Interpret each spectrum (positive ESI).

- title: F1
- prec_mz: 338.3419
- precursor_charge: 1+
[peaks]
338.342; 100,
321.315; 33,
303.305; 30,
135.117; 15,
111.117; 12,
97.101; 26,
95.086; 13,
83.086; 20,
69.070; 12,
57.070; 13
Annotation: C22H43NO, seen as [M+H]+: FA 22:1 amide. (fatty acid amide).
Peak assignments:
- 57.070 C4H9+
- 69.070 C5H9+
- 83.086 C6H11+
- 95.086 C7H11+
- 97.101 C7H13+
- 111.117 C8H15+
- 135.117 C10H15+
- 303.305 C22H39+ loss of H2O + NH3
- 321.315 C22H41O+ loss of NH3
- 338.342 C22H44NO+ (precursor)

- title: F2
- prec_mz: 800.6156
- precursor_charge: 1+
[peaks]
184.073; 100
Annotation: Ion C45H87NO8P+, likely [M+H]+ of C45H86NO8P; structure open. Likely class: Glycerophospholipids. Confidence 0.92.
Peak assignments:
- 184.073 C5H15NO4P+

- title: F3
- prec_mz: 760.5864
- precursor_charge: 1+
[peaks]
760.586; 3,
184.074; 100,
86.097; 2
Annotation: Ion C42H83NO8P+, likely [M+H]+ of C42H82NO8P; structure open. Likely class: Glycerophospholipids. Confidence 0.94.
Peak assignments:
- 184.074 C5H15NO4P+
- 760.586 C42H83NO8P+ (precursor)

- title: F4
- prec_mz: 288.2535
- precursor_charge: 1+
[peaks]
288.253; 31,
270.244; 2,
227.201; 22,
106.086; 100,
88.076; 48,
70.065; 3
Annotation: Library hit: Lauryl diethanolamide; C16H33NO3; [M+H]+; CCCCCCCCCCCC(=O)N(CCO)CCO. Chain, branch and double-bond positions are not determined. Class: Fatty Acyls. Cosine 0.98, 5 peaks.
Peak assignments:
- 70.065 C4H8N+
- 88.076 C4H10NO+
- 106.086 C4H12NO2+
- 227.201 C14H27O2+ loss of C2H7NO
- 270.244 C16H32NO2+ loss of H2O
- 288.253 C16H34NO3+ (precursor)

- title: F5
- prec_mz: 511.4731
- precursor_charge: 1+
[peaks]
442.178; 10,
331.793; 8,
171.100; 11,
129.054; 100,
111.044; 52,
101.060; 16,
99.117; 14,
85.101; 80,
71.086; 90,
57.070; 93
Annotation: Ion formula C32H63O4+; adduct and structure open. Likely class: Fatty Acyls. Confidence 0.98.
Peak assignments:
- 57.070 C4H9+
- 71.086 C5H11+
- 85.101 C6H13+
- 99.117 C7H15+
- 101.060 C5H9O2+
- 111.044 C6H7O2+
- 129.054 C6H9O3+

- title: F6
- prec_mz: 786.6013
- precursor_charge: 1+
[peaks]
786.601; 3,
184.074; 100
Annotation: Ion formula C44H85NO8P+; adduct and structure open. Likely class: Glycerophospholipids. Confidence 1.00.
Peak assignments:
- 184.074 C5H15NO4P+
- 786.601 C44H85NO8P+ (precursor)

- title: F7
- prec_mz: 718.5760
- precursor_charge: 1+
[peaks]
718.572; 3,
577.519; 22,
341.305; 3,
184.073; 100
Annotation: Ion C40H81NO7P+, likely [M+H]+ of C40H80NO7P; structure open. Likely class: Glycerophospholipids. Confidence 1.00.
Peak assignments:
- 184.073 C5H15NO4P+
- 577.519 C37H69O4+
- 718.572 C40H81NO7P+ (precursor)

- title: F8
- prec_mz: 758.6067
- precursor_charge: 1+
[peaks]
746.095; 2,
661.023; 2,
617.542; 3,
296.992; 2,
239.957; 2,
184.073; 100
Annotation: Ion formula C43H85NO7P+; adduct and structure open. Likely class: Glycerophospholipids. Confidence 0.90.
Peak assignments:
- 184.073 C5H15NO4P+

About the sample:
Species: Homo sapiens
Instrument: Thermo Q Exactive Orbitrap
Extract: butanol-methanol 1:1
Genotype: wild type control
Strain: 22Rv1
Material: prostate cancer cells
This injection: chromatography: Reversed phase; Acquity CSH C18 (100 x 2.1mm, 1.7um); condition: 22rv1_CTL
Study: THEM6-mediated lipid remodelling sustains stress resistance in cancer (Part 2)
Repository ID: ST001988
